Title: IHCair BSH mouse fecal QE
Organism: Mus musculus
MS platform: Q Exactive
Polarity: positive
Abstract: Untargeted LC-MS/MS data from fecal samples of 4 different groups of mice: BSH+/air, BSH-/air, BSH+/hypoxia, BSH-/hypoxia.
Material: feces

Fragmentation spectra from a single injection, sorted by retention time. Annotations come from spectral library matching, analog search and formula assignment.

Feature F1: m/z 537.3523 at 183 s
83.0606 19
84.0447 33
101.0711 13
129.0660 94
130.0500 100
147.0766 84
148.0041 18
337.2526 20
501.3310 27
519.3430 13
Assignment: Gln-CA, CC(CCC(=O)NC(CCC(N)=O)C(=O)O)C1CCC2C3C(O)CC4CC(O)CCC4(C)C3CC(O)C12C or a close isomer (C29H48N2O7, [M+H]+).
Peak formulas, by exact mass: 83.0606 = C4H7N2+; 84.0447 = C4H6NO+; 101.0711 = C4H9N2O+; 129.0660 = C5H9N2O2+; 130.0500 = C5H8NO3+; 147.0766 = C5H11N2O3+; 501.3310 = C29H45N2O5+ (2 H2O lost); 519.3430 = C29H47N2O6+ (H2O lost)

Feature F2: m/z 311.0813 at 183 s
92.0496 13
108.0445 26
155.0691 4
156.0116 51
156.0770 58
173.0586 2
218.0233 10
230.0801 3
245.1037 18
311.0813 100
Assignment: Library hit: Sulfadimethoxine; C12H14N4O4S; [M+H]+; COc1cc(NS(=O)(=O)c2ccc(N)cc2)nc(OC)n1. Belongs to Benzene and substituted derivatives.
Peak formulas, by exact mass: 92.0496 = C6H6N+ (*c1ccc(N)cc1); 108.0445 = C6H6NO+; 156.0116 = C6H6NO2S+ (*S(=O)(=O)c1ccc(N)cc1); 156.0770 = C6H10N3O2+ (*Nc1cc(OC)nc(OC)n1); 218.0233 = C6H8N3O4S+ (*S(=O)(=O)Nc1cc(OC)nc(OC)n1); 245.1037 = C12H13N4O2+ (H2O2S lost); 311.0813 = C12H15N4O4S+ (precursor)

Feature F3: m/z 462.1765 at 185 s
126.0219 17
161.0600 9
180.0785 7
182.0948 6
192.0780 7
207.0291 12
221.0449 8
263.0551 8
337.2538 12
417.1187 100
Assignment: Unassigned.

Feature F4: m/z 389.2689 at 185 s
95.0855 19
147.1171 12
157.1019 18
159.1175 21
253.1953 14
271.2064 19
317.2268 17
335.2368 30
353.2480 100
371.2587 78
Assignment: Ion formula C24H37O4+; adduct and structure open. Class: Steroids and steroid derivatives.
Peak formulas, by exact mass: 95.0855 = C7H11+; 147.1171 = C11H15+; 157.1019 = C12H13+; 159.1175 = C12H15+; 253.1953 = C19H25+ (C5H12O4 lost); 271.2064 = C19H27O+ (C5H10O3 lost); 317.2268 = C24H29+ (H8O4 lost); 335.2368 = C24H31O+ (3 H2O lost); 353.2480 = C24H33O2+ (2 H2O lost); 371.2587 = C24H35O3+ (H2O lost)

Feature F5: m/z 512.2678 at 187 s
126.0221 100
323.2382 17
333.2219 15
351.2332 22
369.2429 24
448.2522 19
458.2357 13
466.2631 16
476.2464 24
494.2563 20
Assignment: Ion formula C26H42NO7S+; adduct and structure open. Class: Steroids and steroid derivatives.
Peak formulas, by exact mass: 126.0221 = C2H8NO3S+; 323.2382 = C23H31O+ (C3H11NO6S lost); 333.2219 = C24H29O+ (C2H13NO6S lost); 351.2332 = C24H31O2+ (C2H11NO5S lost); 369.2429 = C24H33O3+ (C2H9NO4S lost); 448.2522 = C25H38NO4S+ (CH2O2 + H2O lost); 458.2357 = C26H36NO4S+ (3 H2O lost); 466.2631 = C25H40NO5S+ (CH2O2 lost); 476.2464 = C26H38NO5S+ (2 H2O lost); 494.2563 = C26H40NO6S+ (H2O lost)

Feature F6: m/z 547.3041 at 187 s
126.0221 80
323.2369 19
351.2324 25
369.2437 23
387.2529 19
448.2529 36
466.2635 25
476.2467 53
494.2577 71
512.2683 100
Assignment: Ion formula probably C26H47N2O8S+.
Peak formulas, by exact mass: 126.0221 = C2H8NO3S+; 387.2529 = C24H35O4+ (C2H12N2O4S lost); 448.2529 = C25H38NO4S+ (CH9NO4 lost); 466.2635 = C25H40NO5S+ (CH7NO3 lost); 476.2467 = C26H38NO5S+ (H9NO3 lost); 494.2577 = C26H40NO6S+ (2 H2O + NH3 lost); 512.2683 = C26H42NO7S+ (H2O + NH3 lost)

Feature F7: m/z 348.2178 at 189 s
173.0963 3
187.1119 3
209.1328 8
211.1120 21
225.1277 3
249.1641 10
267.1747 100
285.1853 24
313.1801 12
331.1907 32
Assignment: Likely formula C20H26O4 ([M+NH4]+, ion C20H30NO4+).
Possible structures for C20H26O4 [M+NH4]+ (probability): C=C(CO)c1ccc2c(c1)C(O)CC1C(C)(C(=O)O)CCCC21C 0.07; 15-Hydroxy-7-oxodehydroabietic acid, CC(C)(O)c1ccc2c(c1)C(=O)CC1C(C)(C(=O)O)CCCC21C 0.03; none of these 0.90
Peak formulas, by exact mass: 249.1641 = C19H21+ (CH9NO4 lost); 267.1747 = C19H23O+ (CH7NO3 lost); 285.1853 = C19H25O2+ (CH5NO2 lost); 313.1801 = C20H25O3+ (H2O + NH3 lost); 331.1907 = C20H27O4+ (NH3 lost)

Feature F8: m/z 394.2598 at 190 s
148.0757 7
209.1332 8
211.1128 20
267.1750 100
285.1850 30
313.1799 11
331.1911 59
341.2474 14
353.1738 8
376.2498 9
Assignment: Ion formula C22H36NO5+; adduct and structure open. Class: Prenol lipids.
Peak formulas, by exact mass: 209.1332 = C16H17+ (C6H19NO5 lost); 211.1128 = C15H15O+ (C7H21NO4 lost); 267.1750 = C19H23O+ (C3H13NO4 lost); 285.1850 = C19H25O2+ (C3H11NO3 lost); 313.1799 = C20H25O3+ (C2H11NO2 lost); 331.1911 = C20H27O4+ (C2H9NO lost); 376.2498 = C22H34NO4+ (H2O lost)

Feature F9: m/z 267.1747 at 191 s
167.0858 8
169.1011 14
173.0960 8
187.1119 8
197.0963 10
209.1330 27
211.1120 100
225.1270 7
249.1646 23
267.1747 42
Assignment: Ion formula C19H23O+; adduct and structure open.
Peak formulas, by exact mass: 167.0858 = C13H11+ (C6H12O lost); 169.1011 = C13H13+ (C6H10O lost); 173.0960 = C12H13O+ (C7H10 lost); 187.1119 = C13H15O+ (C6H8 lost); 197.0963 = C14H13O+ (C5H10 lost); 209.1330 = C16H17+ (C3H6O lost); 211.1120 = C15H15O+ (C4H8 lost); 225.1270 = C16H17O+ (C3H6 lost); 249.1646 = C19H21+ (H2O lost); 267.1747 = C19H23O+ (precursor)

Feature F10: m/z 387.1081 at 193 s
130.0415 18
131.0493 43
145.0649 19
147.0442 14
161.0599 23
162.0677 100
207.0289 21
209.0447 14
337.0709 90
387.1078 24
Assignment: Cleomiscosin A, C20H18O8, [M+H]+, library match (level 2). SMILES c1cc(O)c(OC)cc1C1Oc2c(OC)cc3ccc(=O)oc3c2OC1CO Regioisomers cannot be ruled out by MS2.
Peak formulas, by exact mass: 130.0415 = C9H6O+•; 131.0493 = C9H7O+; 145.0649 = C10H9O+; 147.0442 = C9H7O2+; 161.0599 = C10H9O2+; 162.0677 = C10H10O2+•; 207.0289 = C10H7O5+ (C10H12O3 lost); 209.0447 = C10H9O5+ (C10H10O3 lost); 337.0709 = C19H13O6+ (CH6O2 lost); 387.1078 = C20H19O8+ (precursor)

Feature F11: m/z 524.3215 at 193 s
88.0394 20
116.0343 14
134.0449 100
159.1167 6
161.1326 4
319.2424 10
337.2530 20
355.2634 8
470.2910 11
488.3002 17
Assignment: Likely formula C28H45NO8 ([M+H]+, ion C28H46NO8+). Class: Steroids and steroid derivatives.
Peak formulas, by exact mass: 88.0394 = C3H6NO2+; 116.0343 = C4H6NO3+; 134.0449 = C4H8NO4+; 159.1167 = C12H15+; 161.1326 = C12H17+; 355.2634 = C24H35O2+ (C4H11NO6 lost); 470.2910 = C28H40NO5+ (3 H2O lost); 488.3002 = C28H42NO6+ (2 H2O lost)

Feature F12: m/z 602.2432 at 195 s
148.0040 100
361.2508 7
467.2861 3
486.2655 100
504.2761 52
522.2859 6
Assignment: Level 2: C26H45NO9S2 | [M+Na]+ | CC(CCC(=O)NCCS(=O)(=O)O)C1CCC2C3CCC4CC(OS(=O)(=O)O)CCC4(C)C3CC(O)C12C Could also be CC(CCC(=O)NCCS(=O)(=O)O)C1CCC2C3C(O)CC4CC(OS(=O)(=O)O)CCC4(C)C3CCC12C.
Peak formulas, by exact mass: 504.2761 = C26H43NNaO5S+ (H2O4S lost); 522.2859 = C26H45NNaO6S+ (SO3 lost)

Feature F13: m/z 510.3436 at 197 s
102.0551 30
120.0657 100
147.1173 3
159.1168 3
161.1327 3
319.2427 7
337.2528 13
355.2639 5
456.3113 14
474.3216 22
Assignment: Likely formula C28H47NO7 ([M+H]+, ion C28H48NO7+). Class: Steroids and steroid derivatives.
Possible structures for C28H47NO7 [M+H]+ (probability): Thr-bMCA, CC(O)C(NC(=O)CCC(C)C1CCC2C3C(O)C(O)C4CC(O)CCC4(C)C3CCC12C)C(=O)O (in silico) 0.04; Thr-CA, CC(O)C(NC(=O)CCC(C)C1CCC2C3C(O)CC4CC(O)CCC4(C)C3CC(O)C12C)C(=O)O 0.03; CC(CCC(=O)NC(CCO)C(=O)O)C1CCC2C3C(O)C(O)C4CC(O)CCC4(C)C3CCC12C (in silico) 0.03; none of these 0.90
Peak formulas, by exact mass: 102.0551 = C4H8NO2+; 120.0657 = C4H10NO3+; 456.3113 = C28H42NO4+ (3 H2O lost); 474.3216 = C28H44NO5+ (2 H2O lost)

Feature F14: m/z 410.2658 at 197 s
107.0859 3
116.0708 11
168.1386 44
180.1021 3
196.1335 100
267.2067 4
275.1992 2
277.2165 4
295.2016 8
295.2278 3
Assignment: Likely formula C21H35N3O5 ([M+H]+, ion C21H36N3O5+).
Peak formulas, by exact mass: 116.0708 = C5H10NO2+; 168.1386 = C10H18NO+; 196.1335 = C11H18NO2+; 267.2067 = C15H27N2O2+ (C6H9NO3 lost); 295.2016 = C16H27N2O3+ (C5H9NO2 lost)

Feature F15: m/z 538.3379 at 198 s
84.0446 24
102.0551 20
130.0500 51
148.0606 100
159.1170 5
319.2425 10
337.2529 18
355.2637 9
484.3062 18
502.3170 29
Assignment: Likely formula C29H47NO8 ([M+H]+, ion C29H48NO8+). Class: Steroids and steroid derivatives.
Peak formulas, by exact mass: 84.0446 = C4H6NO+; 102.0551 = C4H8NO2+; 130.0500 = C5H8NO3+; 148.0606 = C5H10NO4+; 159.1170 = C12H15+; 355.2637 = C24H35O2+ (C5H13NO6 lost); 484.3062 = C29H42NO5+ (3 H2O lost); 502.3170 = C29H44NO6+ (2 H2O lost)

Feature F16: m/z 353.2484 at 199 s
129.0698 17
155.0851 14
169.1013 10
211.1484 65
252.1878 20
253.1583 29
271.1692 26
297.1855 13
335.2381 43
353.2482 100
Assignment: Ion formula C24H33O2+; adduct and structure open. Possibly formed in the source.
Peak formulas, by exact mass: 129.0698 = C10H9+; 155.0851 = C12H11+ (C12H22O2 lost); 169.1013 = C13H13+ (C11H20O2 lost); 211.1484 = C16H19+ (C8H14O2 lost); 252.1878 = C19H24+•; 253.1583 = C18H21O+ (C6H12O lost); 271.1692 = C18H23O2+ (C6H10 lost); 297.1855 = C20H25O2+ (C4H8 lost); 335.2381 = C24H31O+ (H2O lost); 353.2482 = C24H33O2+ (precursor)

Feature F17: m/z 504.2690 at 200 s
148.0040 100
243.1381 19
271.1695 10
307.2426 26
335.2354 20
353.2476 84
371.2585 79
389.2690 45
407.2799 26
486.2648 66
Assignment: Unknown.

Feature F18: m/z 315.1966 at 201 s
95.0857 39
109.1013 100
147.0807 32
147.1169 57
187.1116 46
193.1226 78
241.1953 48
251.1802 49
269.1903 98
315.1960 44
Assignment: Ion formula C20H27O3+; adduct and structure open.
Peak formulas, by exact mass: 95.0857 = C7H11+; 109.1013 = C8H13+; 147.0807 = C10H11O+ (C10H16O2 lost); 147.1169 = C11H15+ (C9H12O3 lost); 187.1116 = C13H15O+ (C7H12O2 lost); 193.1226 = C12H17O2+ (C8H10O lost); 241.1953 = C18H25+ (C2H2O3 lost); 251.1802 = C19H23+ (CH2O2 + H2O lost); 269.1903 = C19H25O+ (CH2O2 lost); 315.1960 = C20H27O3+ (precursor)

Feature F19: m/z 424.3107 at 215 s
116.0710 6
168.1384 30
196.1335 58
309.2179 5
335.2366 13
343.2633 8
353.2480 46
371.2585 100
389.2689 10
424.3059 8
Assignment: Not annotated.

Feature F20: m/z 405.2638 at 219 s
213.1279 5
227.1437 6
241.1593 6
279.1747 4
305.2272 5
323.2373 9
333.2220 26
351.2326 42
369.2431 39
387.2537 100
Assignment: Likely formula C24H36O5 ([M+H]+, ion C24H37O5+). Class: Steroids and steroid derivatives.
Possible structures for C24H36O5 [M+H]+ (probability): 12alpha-hydroxy-3,7-diketocholanic acid, CC(CCC(=O)O)C1CCC2C3C(=O)CC4CC(=O)CCC4(C)C3CC(O)C12C 0.15; 3alpha,12alpha-Dihydroxy-6-oxo-5beta-chol-7-en-24-oic Acid, CC(CCC(=O)O)C1CCC2C3=CC(=O)C4CC(O)CCC4(C)C3CC(O)C21C 0.09; 6,7-diketolithocholic acid, CC(CCC(=O)O)C1CCC2C3C(=O)C(=O)C4CC(O)CCC4(C)C3CCC12C 0.04; 3alpha-Hydroxy-1,7-dioxo-5beta-cholan-24-oic Acid, CC(CCC(=O)O)C1CCC2C3C(=O)CC4CC(O)CC(=O)C4(C)C3CCC12C 0.04; 2beta,3beta-Dihydroxy-6-oxo-5alpha-chol-7-en-24-oic acid, CC(CCC(=O)O)C1CCC2C3=CC(=O)C4CC(O)C(O)CC4(C)C3CCC21C 0.03; none of these 0.65
Peak formulas, by exact mass: 213.1279 = C15H17O+ (C9H20O4 lost); 227.1437 = C16H19O+ (C8H18O4 lost); 241.1593 = C17H21O+ (C7H16O4 lost); 305.2272 = C23H29+ (CH8O5 lost); 323.2373 = C23H31O+ (CH6O4 lost); 333.2220 = C24H29O+ (H8O4 lost); 351.2326 = C24H31O2+ (3 H2O lost); 369.2431 = C24H33O3+ (2 H2O lost); 387.2537 = C24H35O4+ (H2O lost)

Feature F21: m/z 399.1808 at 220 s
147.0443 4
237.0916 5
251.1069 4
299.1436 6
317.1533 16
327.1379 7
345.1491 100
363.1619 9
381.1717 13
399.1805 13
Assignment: Ion formula C23H27O6+; adduct and structure open.
Peak formulas, by exact mass: 147.0443 = C9H7O2+; 237.0916 = C16H13O2+ (C7H14O4 lost); 299.1436 = C22H19O+ (CH8O5 lost); 317.1533 = C22H21O2+ (CH6O4 lost); 327.1379 = C23H19O2+ (H8O4 lost); 345.1491 = C23H21O3+ (3 H2O lost); 381.1717 = C23H25O5+ (H2O lost); 399.1805 = C23H27O6+ (precursor)

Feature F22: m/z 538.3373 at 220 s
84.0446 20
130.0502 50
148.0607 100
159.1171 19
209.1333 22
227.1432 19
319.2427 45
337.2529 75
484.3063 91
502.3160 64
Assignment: Likely formula C29H47NO8 ([M+H]+, ion C29H48NO8+). Class: Steroids and steroid derivatives.
Peak formulas, by exact mass: 84.0446 = C4H6NO+; 130.0502 = C5H8NO3+; 148.0607 = C5H10NO4+; 159.1171 = C12H15+; 209.1333 = C16H17+; 227.1432 = C16H19O+; 484.3063 = C29H42NO5+ (3 H2O lost); 502.3160 = C29H44NO6+ (2 H2O lost)

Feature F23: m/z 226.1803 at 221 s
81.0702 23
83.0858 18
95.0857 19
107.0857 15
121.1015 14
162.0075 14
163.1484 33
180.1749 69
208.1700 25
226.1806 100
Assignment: Ion formula C13H24NO2+; adduct and structure open.
Peak formulas, by exact mass: 81.0702 = C6H9+ (C7H15NO2 lost); 83.0858 = C6H11+ (C7H13NO2 lost); 95.0857 = C7H11+ (C6H13NO2 lost); 107.0857 = C8H11+ (C5H13NO2 lost); 121.1015 = C9H13+ (C4H11NO2 lost); 163.1484 = C12H19+ (CH5NO2 lost); 180.1749 = C12H22N+ (CH2O2 lost); 208.1700 = C13H22NO+ (H2O lost); 226.1806 = C13H24NO2+ (precursor)

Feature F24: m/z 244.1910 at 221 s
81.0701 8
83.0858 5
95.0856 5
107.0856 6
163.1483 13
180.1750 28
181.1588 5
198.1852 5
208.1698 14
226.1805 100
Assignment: Likely formula C13H25NO3 ([M+H]+, ion C13H26NO3+).
Possible structures for C13H25NO3 [M+H]+ (probability): 13-amino-13-oxotridecanoic acid, NC(=O)CCCCCCCCCCCC(=O)O (in silico) 0.21; none of these 0.79
Peak formulas, by exact mass: 81.0701 = C6H9+ (C7H17NO3 lost); 83.0858 = C6H11+ (C7H15NO3 lost); 95.0856 = C7H11+ (C6H15NO3 lost); 107.0856 = C8H11+ (C5H15NO3 lost); 163.1483 = C12H19+ (CH7NO3 lost); 180.1750 = C12H22N+ (CH2O2 + H2O lost); 181.1588 = C12H21O+ (CH5NO2 lost); 198.1852 = C12H24NO+ (CH2O2 lost); 208.1698 = C13H22NO+ (2 H2O lost); 226.1805 = C13H24NO2+ (H2O lost)

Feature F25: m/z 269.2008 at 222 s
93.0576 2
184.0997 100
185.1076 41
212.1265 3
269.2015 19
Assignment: Neutral formula C18H24N2 ([M+H]+); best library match 6PPD, SMILES CC(C)CC(C)Nc1ccc(Nc2ccccc2)cc1.
Peak formulas, by exact mass: 184.0997 = C12H12N2+•; 185.1076 = C12H13N2+ (C6H12 lost); 269.2015 = C18H25N2+ (precursor)

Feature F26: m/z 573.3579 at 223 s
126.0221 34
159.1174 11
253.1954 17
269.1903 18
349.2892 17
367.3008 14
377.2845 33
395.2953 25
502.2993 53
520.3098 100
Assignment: Likely formula C29H49NO7S ([M+NH4]+, ion C29H53N2O7S+). Class: Steroids and steroid derivatives.
Peak formulas, by exact mass: 126.0221 = C2H8NO3S+; 159.1174 = C12H15+; 253.1954 = C19H25+; 269.1903 = C19H25O+; 367.3008 = C26H39O+; 502.2993 = C29H44NO4S+ (H9NO3 lost); 520.3098 = C29H46NO5S+ (2 H2O + NH3 lost)

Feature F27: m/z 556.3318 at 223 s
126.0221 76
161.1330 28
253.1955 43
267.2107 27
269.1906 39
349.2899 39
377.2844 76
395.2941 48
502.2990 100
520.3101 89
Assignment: Likely formula C29H49NO7S ([M+H]+, ion C29H50NO7S+). Class: Steroids and steroid derivatives.
Peak formulas, by exact mass: 126.0221 = C2H8NO3S+; 161.1330 = C12H17+; 253.1955 = C19H25+; 267.2107 = C20H27+; 269.1906 = C19H25O+; 349.2899 = C26H37+; 377.2844 = C27H37O+ (C2H13NO6S lost); 395.2941 = C27H39O2+ (C2H11NO5S lost); 502.2990 = C29H44NO4S+ (3 H2O lost); 520.3101 = C29H46NO5S+ (2 H2O lost)

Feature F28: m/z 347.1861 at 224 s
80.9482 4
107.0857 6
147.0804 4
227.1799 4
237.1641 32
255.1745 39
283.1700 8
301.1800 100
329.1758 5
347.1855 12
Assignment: Likely formula C20H26O5 ([M+H]+, ion C20H27O5+).
Possible structures for C20H26O5 [M+H]+ (probability): C=C1CC23CC1C(=O)CC2C1(C)CCCC(C)(C(=O)O)C1C3C(=O)O 0.06; Gibberellin A37, C=C1CC23CC1CCC2C12CCC(O)C(C)(C(=O)OC1)C2C3C(=O)O 0.05; none of these 0.89
Peak formulas, by exact mass: 107.0857 = C8H11+; 227.1799 = C17H23+ (C3H4O5 lost); 237.1641 = C18H21+ (C2H6O5 lost); 255.1745 = C18H23O+ (C2H4O4 lost); 283.1700 = C19H23O2+ (CH2O2 + H2O lost); 301.1800 = C19H25O3+ (CH2O2 lost); 329.1758 = C20H25O4+ (H2O lost); 347.1855 = C20H27O5+ (precursor)

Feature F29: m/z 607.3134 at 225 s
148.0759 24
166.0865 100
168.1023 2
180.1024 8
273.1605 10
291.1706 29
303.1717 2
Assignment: Ion formula C33H43N4O7+; adduct and structure open. Class: Tetrapyrroles and derivatives.
Peak formulas, by exact mass: 148.0759 = C9H10NO+; 166.0865 = C9H12NO2+; 180.1024 = C10H14NO2+; 273.1605 = C16H21N2O2+; 291.1706 = C16H23N2O3+

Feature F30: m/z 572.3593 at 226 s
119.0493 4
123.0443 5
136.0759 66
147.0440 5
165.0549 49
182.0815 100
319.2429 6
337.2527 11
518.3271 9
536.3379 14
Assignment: Likely formula C33H49NO7 ([M+H]+, ion C33H50NO7+). Class: Steroids and steroid derivatives.
Peak formulas, by exact mass: 123.0443 = C7H7O2+; 136.0759 = C8H10NO+; 147.0440 = C9H7O2+; 165.0549 = C9H9O3+; 182.0815 = C9H12NO3+; 319.2429 = C24H31+; 337.2527 = C24H33O+; 518.3271 = C33H44NO4+ (3 H2O lost); 536.3379 = C33H46NO5+ (2 H2O lost)

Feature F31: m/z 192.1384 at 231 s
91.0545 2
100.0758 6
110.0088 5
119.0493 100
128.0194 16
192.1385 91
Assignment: Ion formula C12H18NO+; adduct and structure open. Class: Benzene and substituted derivatives.
Peak formulas, by exact mass: 100.0758 = C5H10NO+ (C7H8 lost); 119.0493 = C8H7O+ (C4H11N lost); 192.1385 = C12H18NO+ (precursor)

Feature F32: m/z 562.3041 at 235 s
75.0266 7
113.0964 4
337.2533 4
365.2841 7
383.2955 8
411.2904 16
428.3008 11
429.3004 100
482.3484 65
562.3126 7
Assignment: No annotation.

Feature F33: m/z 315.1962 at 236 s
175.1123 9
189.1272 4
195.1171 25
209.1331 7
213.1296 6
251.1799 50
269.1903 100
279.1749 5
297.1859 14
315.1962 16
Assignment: Ion formula C20H27O3+; adduct and structure open. Class: Prenol lipids.
Peak formulas, by exact mass: 175.1123 = C12H15O+ (C8H12O2 lost); 189.1272 = C13H17O+ (C7H10O2 lost); 195.1171 = C15H15+ (C5H12O3 lost); 209.1331 = C16H17+ (C4H10O3 lost); 251.1799 = C19H23+ (CH2O2 + H2O lost); 269.1903 = C19H25O+ (CH2O2 lost); 279.1749 = C20H23O+ (2 H2O lost); 297.1859 = C20H25O2+ (H2O lost); 315.1962 = C20H27O3+ (precursor)

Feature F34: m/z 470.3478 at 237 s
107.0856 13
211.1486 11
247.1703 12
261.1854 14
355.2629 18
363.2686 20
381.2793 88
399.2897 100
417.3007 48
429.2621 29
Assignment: Likely formula C26H44O6 ([M+NH4]+, ion C26H48NO6+). Class: Steroids and steroid derivatives.
Possible structures for C26H44O6 [M+NH4]+ (probability): CCC1C(O)C2C(CC(O)C3(C)C2CC(O)C3C(C)CCC(=O)O)C2(C)CCC(O)CC12 0.10; CCC1C(O)C2C(CC(O)C3(C)C(CCC(CO)C(=O)O)CCC23)C2(C)CCC(O)CC12 0.03; CCC1C(O)C2C(CC(O)C3(C)C(C(C)CC(O)C(=O)O)CCC23)C2(C)CCC(O)CC12 0.03; CC(O)C1C(O)C2C(CC(O)C3(C)C(C(C)CCC(=O)O)CCC23)C2(C)CCC(O)CC12 (in silico) 0.03; none of these 0.81
Peak formulas, by exact mass: 107.0856 = C8H11+; 211.1486 = C16H19+; 247.1703 = C16H23O2+; 355.2629 = C24H35O2+ (C2H13NO4 lost); 381.2793 = C26H37O2+ (H11NO4 lost); 399.2897 = C26H39O3+ (H9NO3 lost); 417.3007 = C26H41O4+ (2 H2O + NH3 lost)

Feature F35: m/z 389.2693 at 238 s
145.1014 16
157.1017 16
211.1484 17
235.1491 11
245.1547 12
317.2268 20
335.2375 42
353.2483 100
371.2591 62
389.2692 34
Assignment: Ion formula C24H37O4+; adduct and structure open. Class: Steroids and steroid derivatives. Possibly formed in the source.
Peak formulas, by exact mass: 145.1014 = C11H13+; 157.1017 = C12H13+; 211.1484 = C16H19+ (C8H18O4 lost); 245.1547 = C16H21O2+ (C8H16O2 lost); 317.2268 = C24H29+ (H8O4 lost); 335.2375 = C24H31O+ (3 H2O lost); 353.2483 = C24H33O2+ (2 H2O lost); 371.2591 = C24H35O3+ (H2O lost); 389.2692 = C24H37O4+ (precursor)

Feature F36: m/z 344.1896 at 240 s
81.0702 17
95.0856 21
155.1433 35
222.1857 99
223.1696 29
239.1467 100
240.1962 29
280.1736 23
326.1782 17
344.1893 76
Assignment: Likely formula C17H29NO4S ([M+H]+, ion C17H30NO4S+). Class: Carboxylic acids and derivatives.
Peak formulas, by exact mass: 81.0702 = C6H9+; 95.0856 = C7H11+; 155.1433 = C10H19O+ (C7H11NO3S lost); 222.1857 = C14H24NO+ (C3H6O3S lost); 223.1696 = C14H23O2+ (C3H7NO2S lost); 239.1467 = C14H23OS+ (C3H7NO3 lost); 240.1962 = C14H26NO2+ (C3H4O2S lost); 280.1736 = C16H26NOS+ (CH2O2 + H2O lost); 326.1782 = C17H28NO3S+ (H2O lost); 344.1893 = C17H30NO4S+ (precursor)

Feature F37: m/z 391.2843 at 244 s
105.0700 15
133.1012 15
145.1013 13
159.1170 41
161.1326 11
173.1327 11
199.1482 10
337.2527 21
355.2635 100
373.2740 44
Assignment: Ion formula C24H39O4+; adduct and structure open. Class: Steroids and steroid derivatives.
Peak formulas, by exact mass: 105.0700 = C8H9+; 133.1012 = C10H13+; 145.1013 = C11H13+; 159.1170 = C12H15+; 161.1326 = C12H17+; 173.1327 = C13H17+; 199.1482 = C15H19+ (C9H20O4 lost); 337.2527 = C24H33O+ (3 H2O lost); 355.2635 = C24H35O2+ (2 H2O lost); 373.2740 = C24H37O3+ (H2O lost)

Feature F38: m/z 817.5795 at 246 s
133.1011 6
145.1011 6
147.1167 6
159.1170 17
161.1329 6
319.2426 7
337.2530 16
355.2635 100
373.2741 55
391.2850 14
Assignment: Ion formula C48H81O10+; adduct and structure open.
Possible structures for C24H40O5 [2M+H]+ (probability): Muricholic acid, CC(CCC(=O)O)C1CCC2C3C(O)C(O)C4CC(O)CCC4(C)C3CCC12C 0.28; 3a,4b,7a-trihydroxy-5b-cholanoic acid, CC(CCC(=O)O)C1CCC2C3C(O)CC4C(O)C(O)CCC4(C)C3CCC12C 0.04; 3beta,5alpha,6beta-Trihydroxycholan-24-oic Acid, CC(CCC(=O)O)C1CCC2C3CC(O)C4(O)CC(O)CCC4(C)C3CCC12C 0.03; none of these 0.65
Peak formulas, by exact mass: 133.1011 = C10H13+; 145.1011 = C11H13+; 147.1167 = C11H15+; 159.1170 = C12H15+; 161.1329 = C12H17+; 319.2426 = C24H31+; 337.2530 = C24H33O+; 355.2635 = C24H35O2+; 373.2741 = C24H37O3+; 391.2850 = C24H39O4+
